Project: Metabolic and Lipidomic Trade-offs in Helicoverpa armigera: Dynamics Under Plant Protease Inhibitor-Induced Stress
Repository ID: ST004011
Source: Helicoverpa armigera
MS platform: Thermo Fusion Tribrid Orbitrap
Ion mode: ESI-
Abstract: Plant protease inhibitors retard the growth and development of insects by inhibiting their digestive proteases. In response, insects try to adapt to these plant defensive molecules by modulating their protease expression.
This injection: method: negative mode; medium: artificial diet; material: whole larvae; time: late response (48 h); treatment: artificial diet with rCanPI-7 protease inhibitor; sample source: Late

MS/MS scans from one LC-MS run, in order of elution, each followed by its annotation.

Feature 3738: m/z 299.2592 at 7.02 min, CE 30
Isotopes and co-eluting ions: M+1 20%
253.254(100.00) (C17H33O- (loss of CH2O2))|299.260(85.89) (precursor)|94.925(12.08)|196.994(7.05)|254.796(5.26)|248.960(4.90)|178.794(4.62)|248.981(4.50)
Annotation: Ion formula C18H35O3-; adduct and structure open. Class: Fatty Acyls. Confidence 1.00.

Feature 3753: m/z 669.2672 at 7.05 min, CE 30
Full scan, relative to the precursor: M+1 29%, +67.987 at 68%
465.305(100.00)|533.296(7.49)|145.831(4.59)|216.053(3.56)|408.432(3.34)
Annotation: Not annotated.

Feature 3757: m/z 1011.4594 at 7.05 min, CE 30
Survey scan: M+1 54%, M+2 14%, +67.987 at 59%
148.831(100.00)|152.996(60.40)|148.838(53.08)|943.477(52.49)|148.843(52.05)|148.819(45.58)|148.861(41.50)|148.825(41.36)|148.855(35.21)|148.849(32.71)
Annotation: Unassigned.

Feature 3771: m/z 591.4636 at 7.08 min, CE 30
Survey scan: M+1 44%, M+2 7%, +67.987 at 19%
295.228(100.00) (C18H31O3-)|591.465(64.01) (precursor)|311.223(44.78) (C18H31O4-)|465.303(39.33)|112.985(26.78)|277.217(20.31) (C18H29O2-)|171.102(18.76) (C9H15O3-)|279.234(18.57) (C18H31O2-)|435.666(15.64)|293.212(15.21) (C18H29O3-)
Annotation: Ion formula C36H63O6-; adduct and structure open. Class: Fatty Acyls. Confidence 0.98.

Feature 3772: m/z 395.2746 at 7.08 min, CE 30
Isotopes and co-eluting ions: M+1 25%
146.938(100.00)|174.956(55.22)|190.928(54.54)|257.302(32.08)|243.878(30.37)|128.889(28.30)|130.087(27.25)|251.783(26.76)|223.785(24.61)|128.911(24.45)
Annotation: No confident match or formula.

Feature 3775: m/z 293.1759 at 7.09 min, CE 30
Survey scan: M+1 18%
221.155(100.00) (C14H21O2- (loss of C3H4O2))|236.105(65.87) (C13H16O4-•)|220.147(44.65) (C14H20O2-•)|192.115(3.74)
Annotation: Ion formula C17H25O4-; adduct and structure open. Confidence 1.00.

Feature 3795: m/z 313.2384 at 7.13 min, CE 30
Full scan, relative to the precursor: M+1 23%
313.239(100.00) (precursor)|201.113(60.21) (C10H17O4-)|183.139(35.62) (C11H19O2-)|295.228(30.91) (C18H31O3- (loss of H2O))|126.905(28.44)|75.008(25.24) (C2H3O3-)|129.092(24.74) (C7H13O2-)|171.102(19.01) (C9H15O3-)|255.233(15.58) (C16H31O2- (loss of C2H2O2))|277.217(12.36) (C18H29O2- (loss of 2 H2O))
Annotation: Ion formula C18H33O4-; adduct and structure open. Class: Fatty Acyls. Confidence 1.00.

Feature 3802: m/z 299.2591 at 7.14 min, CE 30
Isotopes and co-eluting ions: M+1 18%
253.254(100.00) (C17H33O- (loss of CH2O2))|299.259(84.03) (precursor)|94.925(7.00)|261.815(5.04)|104.954(4.77)|106.040(4.53)|200.884(4.50)|233.818(4.45)|204.117(4.43)
Annotation: Ion formula C18H35O3-; adduct and structure open. Class: Fatty Acyls. Confidence 1.00.

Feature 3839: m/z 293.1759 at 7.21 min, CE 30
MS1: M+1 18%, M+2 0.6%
221.155(100.00) (C14H21O2- (loss of C3H4O2))|236.105(63.43) (C13H16O4-•)|220.147(41.36) (C14H20O2-•)|192.116(3.41)
Annotation: Likely formula C17H26O4 ([M-H]-, ion C17H25O4-). Confidence 0.98.
Ranked candidates for C17H26O4 [M-H]-: CC(C)(C)C1=CC(O)(CCC(=O)O)C=C(C(C)(C)C)C1=O: 0.36 | CCOC(=O)C1=CC(O)(C(C)(C)C)C(=O)C(C(C)(C)C)=C1: 0.04 | (3,5-ditert-butyl-4-hydroxyphenyl) 3-hydroxypropanoate, CC(C)(C)c1cc(OC(=O)CCO)cc(C(C)(C)C)c1O: 0.04 | other: 0.56

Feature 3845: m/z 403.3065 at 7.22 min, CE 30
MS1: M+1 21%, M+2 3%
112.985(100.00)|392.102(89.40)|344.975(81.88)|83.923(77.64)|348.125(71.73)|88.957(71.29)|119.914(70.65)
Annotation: Not annotated.

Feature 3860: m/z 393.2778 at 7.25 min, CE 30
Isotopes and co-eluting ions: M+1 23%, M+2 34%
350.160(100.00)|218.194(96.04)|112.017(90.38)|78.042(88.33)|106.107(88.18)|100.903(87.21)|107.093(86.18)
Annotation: Unknown.

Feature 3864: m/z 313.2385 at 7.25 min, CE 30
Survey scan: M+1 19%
313.239(100.00) (precursor)|201.113(60.06) (C10H17O4-)|183.139(44.95) (C11H19O2-)|295.228(25.10) (C18H31O3- (loss of H2O))|255.233(23.68) (C16H31O2- (loss of C2H2O2))|129.092(22.05) (C7H13O2-)|75.009(17.08) (C2H3O3-)|171.102(16.49) (C9H15O3-)|99.081(11.45) (C6H11O-)|156.129(8.76)
Annotation: Ion formula C18H33O4-; adduct and structure open. Class: Fatty Acyls. May be an in-source fragment. Confidence 1.00.

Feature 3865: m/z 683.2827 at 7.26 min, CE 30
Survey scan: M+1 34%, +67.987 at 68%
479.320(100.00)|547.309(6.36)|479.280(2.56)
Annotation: Not annotated.

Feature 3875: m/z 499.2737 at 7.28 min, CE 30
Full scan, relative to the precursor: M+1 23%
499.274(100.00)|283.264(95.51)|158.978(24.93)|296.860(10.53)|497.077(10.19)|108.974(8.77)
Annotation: No annotation.

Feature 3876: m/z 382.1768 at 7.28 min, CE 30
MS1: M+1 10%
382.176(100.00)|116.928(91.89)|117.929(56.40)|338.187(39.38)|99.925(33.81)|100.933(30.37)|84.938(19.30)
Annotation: No annotation.

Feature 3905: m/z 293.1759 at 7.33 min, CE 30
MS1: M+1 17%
221.155(100.00) (C14H21O2- (loss of C3H4O2))|236.105(58.79) (C13H16O4-•)|220.147(40.77) (C14H20O2-•)|192.116(3.29)|218.095(2.12)
Annotation: Likely formula C17H26O4 ([M-H]-, ion C17H25O4-). Confidence 0.98.
Ranked candidates for C17H26O4 [M-H]-: CC(C)(C)C1=CC(O)(CCC(=O)O)C=C(C(C)(C)C)C1=O: 0.36 | CCOC(=O)C1=CC(O)(C(C)(C)C)C(=O)C(C(C)(C)C)=C1: 0.04 | (3,5-ditert-butyl-4-hydroxyphenyl) 3-hydroxypropanoate, CC(C)(C)c1cc(OC(=O)CCO)cc(C(C)(C)C)c1O: 0.04 | other: 0.56

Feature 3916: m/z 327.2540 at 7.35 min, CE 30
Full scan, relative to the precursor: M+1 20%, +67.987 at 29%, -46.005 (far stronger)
281.249(100.00) (C18H33O2- (loss of CH2O2))|102.948(6.83)|146.938(3.59)|89.060(3.34)|189.147(2.58)|174.066(2.51)
Annotation: Ion formula C19H35O4-; adduct and structure open. Class: Fatty Acyls. Confidence 0.99.

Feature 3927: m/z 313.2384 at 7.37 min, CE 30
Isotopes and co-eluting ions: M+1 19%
313.239(100.00) (precursor)|201.113(56.54) (C10H17O4-)|183.139(42.38) (C11H19O2-)|75.008(29.83) (C2H3O3-)|129.092(21.95) (C7H13O2-)|295.228(20.20) (C18H31O3- (loss of H2O))|255.233(20.15) (C16H31O2- (loss of C2H2O2))|171.102(13.12) (C9H15O3-)|99.081(12.88) (C6H11O-)|277.217(11.15) (C18H29O2- (loss of 2 H2O))
Annotation: Ion formula C18H33O4-; adduct and structure open. Class: Fatty Acyls. Confidence 1.00.

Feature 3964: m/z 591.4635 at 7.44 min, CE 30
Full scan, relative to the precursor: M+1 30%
295.228(100.00) (C18H31O3-)|591.463(44.14) (precursor)|277.218(19.80) (C18H29O2-)|313.239(18.24) (C18H33O4-)|112.986(15.93)|311.223(14.32) (C18H31O4-)|475.120(9.92)|584.522(9.88)|218.983(9.18)
Annotation: Ion formula C36H63O6-; adduct and structure open. Confidence 0.98.

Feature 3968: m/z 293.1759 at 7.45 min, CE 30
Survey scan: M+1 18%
221.155(100.00) (C14H21O2- (loss of C3H4O2))|236.105(63.67) (C13H16O4-•)|220.147(46.36) (C14H20O2-•)|192.115(4.17)
Annotation: Likely formula C17H26O4 ([M-H]-, ion C17H25O4-). Confidence 0.98.
Ranked candidates for C17H26O4 [M-H]-: CC(C)(C)C1=CC(O)(CCC(=O)O)C=C(C(C)(C)C)C1=O: 0.36 | CCOC(=O)C1=CC(O)(C(C)(C)C)C(=O)C(C(C)(C)C)=C1: 0.04 | (3,5-ditert-butyl-4-hydroxyphenyl) 3-hydroxypropanoate, CC(C)(C)c1cc(OC(=O)CCO)cc(C(C)(C)C)c1O: 0.04 | other: 0.56

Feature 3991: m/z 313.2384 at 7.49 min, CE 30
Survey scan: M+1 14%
313.239(100.00) (precursor)|201.113(73.05) (C10H17O4-)|183.139(50.68) (C11H19O2-)|295.228(30.03) (C18H31O3- (loss of H2O))|75.008(27.32) (C2H3O3-)|267.269(24.66)|129.092(23.75) (C7H13O2-)|255.233(23.18) (C16H31O2- (loss of C2H2O2))|195.139(16.46) (C12H19O2-)|171.103(13.93) (C9H15O3-)
Annotation: Ion formula C18H33O4-; adduct and structure open. Class: Fatty Acyls. May be an in-source fragment. Confidence 1.00.

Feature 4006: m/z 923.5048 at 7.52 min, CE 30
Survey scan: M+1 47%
152.996(100.00) (C3H6O5P-)|433.236(14.69)|279.233(13.72) (C18H31O2-)|171.007(5.87) (C3H8O6P-)|78.959(3.87) (O3P-)|569.233(2.73)
Annotation: C45H82O15P2, [M-H]-: *OCC(O)COP(=O)(O)OCC(O)COP(=O)(O)OCC(O)CO* with * = 2 chains, 36:4 in total or an isomer (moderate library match).

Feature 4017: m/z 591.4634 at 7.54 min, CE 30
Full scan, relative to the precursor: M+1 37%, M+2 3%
295.228(100.00) (C18H31O3-)|591.463(29.10) (precursor)|277.217(25.32) (C18H29O2-)|313.238(15.16) (C18H33O4-)|195.139(10.94) (C12H19O2-)|171.103(9.78) (C9H15O3-)|297.245(6.92) (C18H33O3-)|311.223(6.77) (C18H31O4-)|112.985(6.27)|430.133(5.94)
Annotation: Ion formula C36H63O6-; adduct and structure open. Confidence 0.98.

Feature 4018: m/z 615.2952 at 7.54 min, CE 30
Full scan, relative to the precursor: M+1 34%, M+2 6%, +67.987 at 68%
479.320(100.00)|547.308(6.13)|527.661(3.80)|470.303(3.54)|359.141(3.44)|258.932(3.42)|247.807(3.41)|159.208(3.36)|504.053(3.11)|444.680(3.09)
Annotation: No annotation.

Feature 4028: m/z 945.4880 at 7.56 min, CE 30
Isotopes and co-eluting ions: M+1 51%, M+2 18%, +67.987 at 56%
152.996(100.00)|591.211(54.20)|945.490(30.08) (precursor)|279.233(19.78) (C18H31O2-)|413.912(10.76)|173.879(9.85)|335.666(9.63)|530.541(9.21)|154.084(9.20)|87.008(9.11) (C3H3O3-)
Annotation: DLCL 36:4, CCCCCC=CC=CCCCCCCCCC(=O)OCC(O)COP(=O)(O)OCC(O)COP(=O)(O)OCC(O)COC(=O)CCCCCCCCC=CC=CCCCCC or a close isomer (C45H82O15P2, [M+Na-2H]-). Class: Glycerophospholipids. Another ion of the same compound would help confirm this. Confidence 0.92.

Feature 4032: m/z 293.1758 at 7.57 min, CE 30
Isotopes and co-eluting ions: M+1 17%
221.155(100.00) (C14H21O2- (loss of C3H4O2))|236.106(58.84) (C13H16O4-•)|220.147(43.82) (C14H20O2-•)|192.116(3.91)|218.095(2.94)|89.024(2.09)
Annotation: Likely formula C17H26O4 ([M-H]-, ion C17H25O4-). Confidence 0.97.
Ranked candidates for C17H26O4 [M-H]-: CC(C)(C)C1=CC(O)(CCC(=O)O)C=C(C(C)(C)C)C1=O: 0.36 | CCOC(=O)C1=CC(O)(C(C)(C)C)C(=O)C(C(C)(C)C)=C1: 0.04 | (3,5-ditert-butyl-4-hydroxyphenyl) 3-hydroxypropanoate, CC(C)(C)c1cc(OC(=O)CCO)cc(C(C)(C)C)c1O: 0.04 | other: 0.56

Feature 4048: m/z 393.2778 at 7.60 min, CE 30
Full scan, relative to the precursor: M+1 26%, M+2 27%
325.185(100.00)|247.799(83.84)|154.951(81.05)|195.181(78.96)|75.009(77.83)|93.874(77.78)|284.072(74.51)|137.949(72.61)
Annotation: Unassigned.

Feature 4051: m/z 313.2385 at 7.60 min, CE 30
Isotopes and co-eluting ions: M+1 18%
313.239(100.00) (precursor)|201.113(63.09) (C10H17O4-)|183.139(53.03) (C11H19O2-)|267.270(33.52)|255.233(28.52) (C16H31O2- (loss of C2H2O2))|295.228(28.37) (C18H31O3- (loss of H2O))|75.009(23.56) (C2H3O3-)|129.092(18.03) (C7H13O2-)|171.103(12.38) (C9H15O3-)|277.218(12.18) (C18H29O2- (loss of 2 H2O))
Annotation: Ion formula C18H33O4-; adduct and structure open. Class: Fatty Acyls. Confidence 1.00.

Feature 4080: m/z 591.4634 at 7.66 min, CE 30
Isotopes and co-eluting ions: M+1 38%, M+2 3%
279.233(100.00) (C18H31O2-)|311.223(95.02) (C18H31O4-)|295.228(60.84) (C18H31O3-)|293.213(37.62) (C18H29O3-)|591.463(35.55) (precursor)|171.103(21.13) (C9H15O3-)|329.234(17.09) (C18H33O5-)|313.239(16.82) (C18H33O4-)|277.218(12.93) (C18H29O2-)|297.244(7.67) (C18H33O3-)
Annotation: Ion formula C36H63O6-; adduct and structure open. Confidence 0.99.

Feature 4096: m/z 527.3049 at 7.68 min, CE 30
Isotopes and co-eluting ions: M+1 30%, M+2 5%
527.305(100.00) (precursor)|311.296(46.61) (C20H39O2-)|79.957(2.42)|447.348(1.42)|80.965(1.14)
Annotation: Likely formula C28H48O7S ([M-H]-, ion C28H47O7S-). Confidence 0.91.

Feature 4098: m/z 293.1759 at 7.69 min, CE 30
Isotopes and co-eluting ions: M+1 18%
221.155(100.00) (C14H21O2- (loss of C3H4O2))|236.105(57.42) (C13H16O4-•)|220.147(43.99) (C14H20O2-•)|192.115(3.33)|218.095(2.40)
Annotation: Likely formula C17H26O4 ([M-H]-, ion C17H25O4-). Confidence 0.97.
Ranked candidates for C17H26O4 [M-H]-: CC(C)(C)C1=CC(O)(CCC(=O)O)C=C(C(C)(C)C)C1=O: 0.36 | CCOC(=O)C1=CC(O)(C(C)(C)C)C(=O)C(C(C)(C)C)=C1: 0.04 | (3,5-ditert-butyl-4-hydroxyphenyl) 3-hydroxypropanoate, CC(C)(C)c1cc(OC(=O)CCO)cc(C(C)(C)C)c1O: 0.04 | other: 0.56

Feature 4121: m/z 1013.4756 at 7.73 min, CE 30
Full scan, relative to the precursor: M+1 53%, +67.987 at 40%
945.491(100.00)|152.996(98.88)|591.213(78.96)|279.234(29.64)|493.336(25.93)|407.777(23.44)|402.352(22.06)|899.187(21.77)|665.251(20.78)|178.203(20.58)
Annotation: Not annotated.

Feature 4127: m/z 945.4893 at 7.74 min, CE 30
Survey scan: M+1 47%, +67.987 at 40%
152.996(100.00)|591.212(59.33)|945.491(31.88) (precursor)|279.233(27.73) (C18H31O2-)|665.247(5.38)|554.841(4.80)|244.060(4.75)|273.193(4.70)|455.796(4.57)|254.944(4.56) (C3H6NaO8P2-)
Annotation: DLCL 36:4, CCCCCC=CC=CCCCCCCCCC(=O)OCC(O)COP(=O)(O)OCC(O)COP(=O)(O)OCC(O)COC(=O)CCCCCCCCC=CC=CCCCCC or a close isomer (C45H82O15P2, [M+Na-2H]-). Class: Glycerophospholipids. Another ion of the same compound would help confirm this. Confidence 0.92.

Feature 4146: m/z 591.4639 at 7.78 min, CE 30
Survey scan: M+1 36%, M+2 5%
311.223(100.00) (C18H31O4-)|279.233(77.78) (C18H31O2-)|293.212(26.03) (C18H29O3-)|591.464(25.95) (precursor)|295.228(23.28) (C18H31O3-)|313.239(14.23) (C18H33O4-)|171.103(13.51) (C9H15O3-)|493.337(12.60)|329.233(7.64) (C18H33O5-)|297.243(6.52) (C18H33O3-)
Annotation: Ion formula C36H63O6-; adduct and structure open. Class: Fatty Acyls. Confidence 0.99.

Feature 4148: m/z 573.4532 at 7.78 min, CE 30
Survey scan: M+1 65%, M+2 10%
573.452(100.00) (precursor)|279.233(16.63) (C18H31O2-)|293.212(15.26) (C18H29O3-)|555.445(13.39) (C36H59O4- (loss of H2O))|223.134(5.71) (C13H19O3-)|510.039(5.35)|334.720(4.80)|185.219(4.61)|366.705(4.45)|342.953(4.40)
Annotation: Likely formula C36H62O5 ([M-H]-, ion C36H61O5-). Confidence 0.94.

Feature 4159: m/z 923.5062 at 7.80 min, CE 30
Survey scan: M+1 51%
152.996(100.00) (C3H6O5P-)|433.236(21.15)|279.233(12.65) (C18H31O2-)|171.006(6.23) (C3H8O6P-)|78.959(3.32) (O3P-)|923.505(3.20) (precursor)|569.229(2.63)|489.263(2.05)
Annotation: C45H82O15P2, [M-H]-: *OCC(O)COP(=O)(O)OCC(O)COP(=O)(O)OCC(O)CO* with * = 2 chains, 36:4 in total or an isomer (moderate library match).

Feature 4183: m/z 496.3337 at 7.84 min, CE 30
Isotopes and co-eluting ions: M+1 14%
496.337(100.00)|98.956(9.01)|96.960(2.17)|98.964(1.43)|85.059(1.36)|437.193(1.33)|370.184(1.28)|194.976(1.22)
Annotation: Unassigned.

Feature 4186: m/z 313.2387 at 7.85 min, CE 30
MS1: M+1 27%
313.239(100.00) (precursor)|183.139(43.31) (C11H19O2-)|201.113(43.31) (C10H17O4-)|129.092(21.95) (C7H13O2-)|255.233(20.64) (C16H31O2- (loss of C2H2O2))|75.008(16.10) (C2H3O3-)|295.227(14.49) (C18H31O3- (loss of H2O))|267.269(13.49)|171.103(10.05) (C9H15O3-)|240.948(9.32)
Annotation: Ion formula C18H33O4-; adduct and structure open. Class: Fatty Acyls. Confidence 1.00.
